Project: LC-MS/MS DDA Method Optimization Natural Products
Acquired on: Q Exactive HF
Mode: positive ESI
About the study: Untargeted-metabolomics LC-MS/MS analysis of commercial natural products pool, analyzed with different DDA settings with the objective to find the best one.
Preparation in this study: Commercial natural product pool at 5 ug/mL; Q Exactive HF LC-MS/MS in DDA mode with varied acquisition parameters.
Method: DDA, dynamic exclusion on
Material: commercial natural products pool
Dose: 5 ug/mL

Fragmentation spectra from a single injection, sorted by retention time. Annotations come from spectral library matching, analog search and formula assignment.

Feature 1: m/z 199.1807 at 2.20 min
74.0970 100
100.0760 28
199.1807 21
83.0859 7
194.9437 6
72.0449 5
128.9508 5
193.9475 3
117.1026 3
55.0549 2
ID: C11H23N2O+; most likely C11H22N2O as [M+H]+. No structure assigned.
Structure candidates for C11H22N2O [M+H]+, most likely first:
- 3-cyclohexyl-1,1-diethylurea, CCN(CC)C(=O)NC1CCCCC1 (20%)
- none of these (80%)
Annotated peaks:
- 199.1807 C11H23N2O+ precursor
- 100.0760 C5H10NO+ (C6H13N lost)
- 83.0859 C6H11+
- 74.0970 C4H12N+
- 72.0449 C3H6NO+

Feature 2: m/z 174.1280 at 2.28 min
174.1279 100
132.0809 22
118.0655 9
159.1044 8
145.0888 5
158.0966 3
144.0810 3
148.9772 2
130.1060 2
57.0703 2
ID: 2,2,4-Trimethyl-1,2-dihydroquinoline, C12H15N, [M+H]+, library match (level 2). SMILES CC1=CC(C)(C)Nc2ccccc21.
Annotated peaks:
- 174.1279 C12H16N+ precursor
- 159.1044 C11H13N+•
- 158.0966 C11H12N+ (CH4 lost)
- 145.0888 C10H11N+•
- 144.0810 C10H10N+ (C2H6 lost)
- 132.0809 C9H10N+ (C3H6 lost)
- 118.0655 C8H8N+ (C4H8 lost)

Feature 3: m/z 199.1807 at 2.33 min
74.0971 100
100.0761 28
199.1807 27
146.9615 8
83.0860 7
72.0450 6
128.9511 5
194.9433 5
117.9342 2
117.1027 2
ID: C11H23N2O+; most likely C11H22N2O as [M+H]+. No structure assigned.
Structure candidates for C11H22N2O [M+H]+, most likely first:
- 3-cyclohexyl-1,1-diethylurea, CCN(CC)C(=O)NC1CCCCC1 (15%)
- none of these (85%)
Annotated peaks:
- 199.1807 C11H23N2O+ precursor
- 100.0761 C5H10NO+ (C6H13N lost)
- 83.0860 C6H11+
- 74.0971 C4H12N+
- 72.0450 C3H6NO+

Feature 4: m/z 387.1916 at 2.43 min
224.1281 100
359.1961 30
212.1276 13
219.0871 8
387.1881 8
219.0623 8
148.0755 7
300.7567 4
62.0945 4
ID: C21H27N2O5+; most likely C21H26N2O5 as [M+H]+. No structure assigned.
Annotated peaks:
- 387.1881 C21H27N2O5+ precursor
- 359.1961 C20H27N2O4+ (CO lost)
- 224.1281 C12H18NO3+
- 212.1276 C11H18NO3+
- 148.0755 C9H10NO+

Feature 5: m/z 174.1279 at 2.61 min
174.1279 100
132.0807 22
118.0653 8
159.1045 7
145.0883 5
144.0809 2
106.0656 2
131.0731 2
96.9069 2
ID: Neutral formula C12H15N ([M+H]+); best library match 2,2,4-Trimethyl-1,2-dihydroquinoline, SMILES CC1=CC(C)(C)Nc2ccccc21.
Annotated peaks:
- 174.1279 C12H16N+ precursor
- 159.1045 C11H13N+•
- 145.0883 C10H11N+•
- 144.0809 C10H10N+ (C2H6 lost)
- 132.0807 C9H10N+ (C3H6 lost)
- 118.0653 C8H8N+ (C4H8 lost)

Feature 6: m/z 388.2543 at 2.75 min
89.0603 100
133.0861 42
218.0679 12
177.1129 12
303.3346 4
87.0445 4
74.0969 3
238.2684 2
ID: Octaethylene glycol, OCCOCCOCCOCCOCCOCCOCCOCCO; C16H34O9, [M+NH4]+. No standard was run. Class: Organooxygen compounds.
Structure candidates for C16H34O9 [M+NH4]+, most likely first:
- Octaethylene glycol, OCCOCCOCCOCCOCCOCCOCCOCCO (91%)
- none of these (9%)
Annotated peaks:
- 177.1129 C8H17O4+ from *CCOCCOCCOCCO
- 133.0861 C6H13O3+ from *CCOCCOCCO
- 89.0603 C4H9O2+ from *CCOCCO

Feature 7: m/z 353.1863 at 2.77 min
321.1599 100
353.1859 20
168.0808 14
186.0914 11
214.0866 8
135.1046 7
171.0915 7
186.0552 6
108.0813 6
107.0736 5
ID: C21H25N2O3+; most likely C21H24N2O3 as [M+H]+. No structure assigned.
Structure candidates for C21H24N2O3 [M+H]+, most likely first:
- 16-hydroxytabersonine, CCC12C=CCN3CCC4(C(=C(C(=O)OC)C1)Nc1cc(O)ccc14)C32 (8%)
- CCC12CC(C(=O)OC)C3=Nc4ccccc4C34CCN(CC3OC31)C42 (6%)
- none of these (86%)
Annotated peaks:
- 353.1859 C21H25N2O3+ precursor
- 321.1599 C20H21N2O2+ (CH4O lost)
- 214.0866 C13H12NO2+
- 186.0914 C12H12NO+
- 186.0552 C11H8NO2+
- 171.0915 C11H11N2+
- 168.0808 C12H10N+
- 108.0813 C7H10N+

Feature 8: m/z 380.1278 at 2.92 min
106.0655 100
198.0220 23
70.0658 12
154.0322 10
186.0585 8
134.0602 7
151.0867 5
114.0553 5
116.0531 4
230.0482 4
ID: C17H22N3O5S+; most likely C17H21N3O5S as [M+H]+. No structure assigned.
Structure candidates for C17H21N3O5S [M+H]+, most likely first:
- COC(=O)C(NC(=O)C(N)c1ccccc1)C1NC(C(=O)O)=C(C)CS1 (in silico) (7%)
- COC1(NC(=O)C(N)c2ccccc2)C(=O)N2C(C(=O)O)C(C)(C)SC21 (6%)
- none of these (87%)
Annotated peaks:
- 230.0482 C9H12NO4S+
- 198.0220 C8H8NO3S+
- 186.0585 C8H12NO2S+
- 154.0322 C7H8NOS+
- 151.0867 C8H11N2O+
- 134.0602 C8H8NO+
- 116.0531 C5H10NS+
- 114.0553 C5H8NO2+
- 106.0655 C7H8N+
- 70.0658 C4H8N+

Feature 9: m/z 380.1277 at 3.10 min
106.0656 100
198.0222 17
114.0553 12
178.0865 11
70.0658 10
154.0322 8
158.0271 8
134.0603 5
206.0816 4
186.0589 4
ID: C17H22N3O5S+; most likely C17H21N3O5S as [M+H]+. No structure assigned.
Structure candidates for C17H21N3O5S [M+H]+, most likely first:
- COC(=O)C(NC(=O)C(N)c1ccccc1)C1NC(C(=O)O)=C(C)CS1 (in silico) (7%)
- COC1(NC(=O)C(N)c2ccccc2)C(=O)N2C(C(=O)O)C(C)(C)SC21 (6%)
- none of these (87%)
Annotated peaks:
- 206.0816 C11H12NO3+
- 198.0222 C8H8NO3S+
- 186.0589 C8H12NO2S+
- 178.0865 C10H12NO2+
- 158.0271 C6H8NO2S+
- 154.0322 C7H8NOS+
- 134.0603 C8H8NO+
- 114.0553 C5H8NO2+
- 106.0656 C7H8N+
- 70.0658 C4H8N+

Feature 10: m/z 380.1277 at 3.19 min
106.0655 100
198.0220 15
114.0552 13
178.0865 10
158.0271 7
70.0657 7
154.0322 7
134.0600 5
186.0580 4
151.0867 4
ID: C17H22N3O5S+; most likely C17H21N3O5S as [M+H]+. No structure assigned.
Structure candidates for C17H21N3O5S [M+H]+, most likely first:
- COC(=O)C(NC(=O)C(N)c1ccccc1)C1NC(C(=O)O)=C(C)CS1 (in silico) (7%)
- COC1(NC(=O)C(N)c2ccccc2)C(=O)N2C(C(=O)O)C(C)(C)SC21 (6%)
- none of these (87%)
Annotated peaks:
- 198.0220 C8H8NO3S+
- 186.0580 C8H12NO2S+
- 178.0865 C10H12NO2+
- 158.0271 C6H8NO2S+
- 154.0322 C7H8NOS+
- 151.0867 C8H11N2O+
- 134.0600 C8H8NO+
- 114.0552 C5H8NO2+
- 106.0655 C7H8N+
- 70.0657 C4H8N+

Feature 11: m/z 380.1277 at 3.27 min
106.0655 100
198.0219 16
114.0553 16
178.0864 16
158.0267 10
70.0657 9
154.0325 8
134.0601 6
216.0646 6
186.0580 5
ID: C17H22N3O5S+; most likely C17H21N3O5S as [M+H]+. No structure assigned. Class: Carboxylic acids and derivatives.
Structure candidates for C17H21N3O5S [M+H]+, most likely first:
- COC(=O)C(NC(=O)C(N)c1ccccc1)C1NC(C(=O)O)=C(C)CS1 (in silico) (7%)
- COC1(NC(=O)C(N)c2ccccc2)C(=O)N2C(C(=O)O)C(C)(C)SC21 (6%)
- none of these (87%)
Annotated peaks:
- 216.0646 C4H14N3O5S+
- 198.0219 C8H8NO3S+
- 186.0580 C8H12NO2S+
- 178.0864 C10H12NO2+
- 158.0267 C6H8NO2S+
- 154.0325 C7H8NOS+
- 134.0601 C8H8NO+
- 114.0553 C5H8NO2+
- 106.0655 C7H8N+
- 70.0657 C4H8N+

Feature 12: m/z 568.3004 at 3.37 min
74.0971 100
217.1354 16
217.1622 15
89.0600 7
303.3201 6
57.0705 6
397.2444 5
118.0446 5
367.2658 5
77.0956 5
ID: Unknown.

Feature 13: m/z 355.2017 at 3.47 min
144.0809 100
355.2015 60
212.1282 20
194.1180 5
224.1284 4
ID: Level 2: Yohimbine | C21H26N2O3 | [M+H]+ | COC(=O)C1C(O)CCC2CN3CCc4c([nH]c5ccccc45)C3CC21 Regioisomers cannot be ruled out by MS2.
Annotated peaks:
- 355.2015 C21H27N2O3+ precursor
- 224.1284 C12H18NO3+
- 212.1282 C11H18NO3+
- 194.1180 C11H16NO2+
- 144.0809 C10H10N+

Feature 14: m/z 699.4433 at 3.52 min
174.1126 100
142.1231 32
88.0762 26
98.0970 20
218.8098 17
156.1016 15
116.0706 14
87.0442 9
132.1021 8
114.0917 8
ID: Level 2: C36H62N2O11 | [M+H]+ | C1(OC2C(CC=O)CC(C)C(OC3CCC(N(C)C)C(C)O3)C=CC=CCC(C)OC(=O)CC(O)C2OC)OC(C)C(O)C(N(C)C)C1O Isomers are not excluded.
Annotated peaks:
- 174.1126 C8H16NO3+ from *C1OC(C)C(O)C(N(C)C)C1O
- 156.1016 C8H14NO2+
- 142.1231 C8H16NO+ from *C1CCC(N(C)C)C(C)O1
- 132.1021 C6H14NO2+
- 116.0706 C5H10NO2+
- 114.0917 C6H12NO+
- 98.0970 C6H12N+
- 88.0762 C4H10NO+

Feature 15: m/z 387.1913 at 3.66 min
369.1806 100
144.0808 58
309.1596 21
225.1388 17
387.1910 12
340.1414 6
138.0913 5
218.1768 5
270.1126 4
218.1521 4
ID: C21H27N2O5+; most likely C21H26N2O5 as [M+H]+. No structure assigned.
Annotated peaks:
- 387.1910 C21H27N2O5+ precursor
- 369.1806 C21H25N2O4+ (H2O lost)
- 309.1596 C19H21N2O2+ (C2H6O3 lost)
- 270.1126 C16H16NO3+
- 225.1388 C15H17N2+
- 144.0808 C10H10N+
- 138.0913 C8H12NO+

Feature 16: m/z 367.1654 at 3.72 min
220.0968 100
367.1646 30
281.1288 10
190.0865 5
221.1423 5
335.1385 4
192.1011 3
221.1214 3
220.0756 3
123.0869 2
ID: Composition C21H23N2O4+; not identified further.
Annotated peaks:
- 367.1646 C21H23N2O4+ precursor
- 281.1288 C17H17N2O2+ (C4H6O2 lost)
- 220.0968 C12H14NO3+
- 190.0865 C11H12NO2+

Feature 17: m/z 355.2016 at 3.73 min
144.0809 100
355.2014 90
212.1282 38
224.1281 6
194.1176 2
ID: C21H26N2O3, seen as [M+H]+. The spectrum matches Yohimbine, COC(=O)C1C(O)CCC2CN3CCc4c([nH]c5ccccc45)C3CC21 (MSI level 2).
Annotated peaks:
- 355.2014 C21H27N2O3+ precursor
- 224.1281 C12H18NO3+
- 212.1282 C11H18NO3+
- 194.1176 C11H16NO2+
- 144.0809 C10H10N+

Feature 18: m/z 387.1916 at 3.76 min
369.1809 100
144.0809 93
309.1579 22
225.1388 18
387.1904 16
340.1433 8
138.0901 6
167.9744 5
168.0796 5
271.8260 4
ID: C21H27N2O5+; most likely C21H26N2O5 as [M+H]+. No structure assigned.
Annotated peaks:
- 387.1904 C21H27N2O5+ precursor
- 369.1809 C21H25N2O4+ (H2O lost)
- 309.1579 C16H23NO5+•
- 225.1388 C15H17N2+
- 144.0809 C10H10N+

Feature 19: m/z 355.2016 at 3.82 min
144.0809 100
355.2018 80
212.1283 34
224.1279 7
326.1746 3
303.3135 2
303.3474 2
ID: C21H26N2O3, seen as [M+H]+. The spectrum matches Yohimbine, O=C(OC)C1C(O)CCC2CN3CCc4c([nH]c5ccccc45)C3CC21 (MSI level 2).
Annotated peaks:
- 355.2018 C21H27N2O3+ precursor
- 326.1746 C20H24NO3+ (CH3N lost)
- 224.1279 C12H18NO3+
- 212.1283 C11H18NO3+
- 144.0809 C10H10N+

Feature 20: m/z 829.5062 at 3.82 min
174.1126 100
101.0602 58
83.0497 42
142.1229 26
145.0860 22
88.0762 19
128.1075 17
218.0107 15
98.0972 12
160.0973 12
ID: C42H73N2O14+; most likely C42H72N2O14 as [M+H]+. No structure assigned. Class: Organooxygen compounds.
Structure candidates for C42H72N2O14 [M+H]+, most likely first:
- CC1CC=CC=CC(OC2CCC(N(C)C)C(C)O2)C(C)CC(CC=O)C(OC2OC(C)C(OC3CC(C)(O)C(O)C(C)O3)C(N(C)C)C2O)C(O)C(O)CC(=O)O1 (in silico) (8%)
- CNC1CCC(OC2C=CC=CCC(C)OC(=O)CC(O)C(OC)C(OC3OC(C)C(OC4CC(C)(O)C(O)C(C)O4)C(N(C)C)C3O)C(CC=O)CC2C)OC1C (in silico) (6%)
- none of these (86%)
Annotated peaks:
- 174.1126 C8H16NO3+
- 160.0973 C7H14NO3+
- 145.0860 C7H13O3+
- 142.1229 C8H16NO+
- 128.1075 C7H14NO+
- 101.0602 C5H9O2+
- 98.0972 C6H12N+
- 88.0762 C4H10NO+
- 83.0497 C5H7O+
